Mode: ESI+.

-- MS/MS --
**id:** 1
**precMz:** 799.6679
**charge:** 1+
799.6676: 605 C46H92N2O6P+ precursor
229.1376: 94
229.1241: 138
184.0733: 999 C5H15NO4P+
124.9998: 96 C2H6O4P+
86.0963: 160 C5H12N+
Annotation: sphingomyelin; SM 41:2;O2; C46H91N2O6P; [M+H]+. Collision energy 30.

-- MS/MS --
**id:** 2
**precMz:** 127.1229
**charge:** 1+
127.1230: 285 C7H15N2+ precursor
109.0760: 23
85.0508: 36
84.0807: 999 C5H10N+ loss of C2H5N
58.0651: 67 C3H8N+ loss of C4H7N
Annotation: Ion formula C7H15N2+; adduct and structure open. Collision energy 30.

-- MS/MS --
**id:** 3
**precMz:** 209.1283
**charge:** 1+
209.1282: 999 C11H17N2O2+ precursor
127.1231: 39 C7H15N2+ loss of C4H2O2
123.0917: 542 C7H11N2+ loss of C4H6O2
87.0440: 696 C4H7O2+ loss of C7H10N2
Annotation: Ion formula C11H17N2O2+; adduct and structure open. Collision energy 30.

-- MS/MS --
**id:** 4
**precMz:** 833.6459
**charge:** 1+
833.6486: 999 C47H91N2NaO6P+ precursor
774.5735: 65
650.5836: 394
229.1272: 157
184.0733: 32
146.9817: 70 C2H5NaO4P+
Annotation: Likely formula C47H91N2O6P ([M+Na]+, ion C47H91N2NaO6P+). Likely class: Sphingolipids. Collision energy 30.

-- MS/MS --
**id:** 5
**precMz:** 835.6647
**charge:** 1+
835.6665: 999 C47H93N2NaO6P+ precursor
776.5932: 79 C44H84NNaO6P+ loss of C3H9N
652.5992: 428 C42H79NNaO2+ loss of C5H14NO4P
612.6065: 23
229.1412: 47
229.1251: 220
184.0735: 22
146.9819: 63 C2H5NaO4P+
Annotation: Likely formula C47H93N2O6P ([M+Na]+, ion C47H93N2NaO6P+). Likely class: Sphingolipids. Collision energy 30.

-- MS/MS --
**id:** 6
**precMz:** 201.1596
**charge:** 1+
201.1597: 999 C10H21N2O2+ precursor
142.0863: 976 C7H12NO2+ loss of C3H9N
102.0913: 49 C5H12NO+ loss of C5H9NO
100.0756: 738 C5H10NO+ loss of C5H11NO
83.0491: 149 C5H7O+ loss of C5H14N2O
60.0807: 42 C3H10N+ loss of C7H11NO2
Annotation: Ion formula C10H21N2O2+; adduct and structure open. Collision energy 30.
Ranked candidates for C10H21N2O2 [M]+: CC(=O)CC(C[N+](C)(C)C)NC(C)=O (in silico), p=13%; CC(=O)NC(=O)CCCC[N+](C)(C)C (in silico), p=3%; other, p=84%

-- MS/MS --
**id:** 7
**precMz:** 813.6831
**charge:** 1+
813.6822: 745 C47H94N2O6P+ precursor
184.0733: 999 C5H15NO4P+
124.9998: 108 C2H6O4P+
86.0963: 159 C5H12N+
Annotation: sphingomyelin; SM 42:2;O2; C47H93N2O6P; [M+H]+. Collision energy 30.

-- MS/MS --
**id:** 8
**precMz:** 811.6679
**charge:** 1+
811.6674: 743 C47H92N2O6P+ precursor
229.1337: 23
229.1300: 27
229.1260: 25
184.0733: 999 C5H15NO4P+
124.9998: 112 C2H6O4P+
86.0963: 158 C5H12N+
Annotation: Level 3: SM 42:3;O2 | C47H91N2O6P | [M+H]+. Sum composition; the individual chains are not resolved. Collision energy 30.
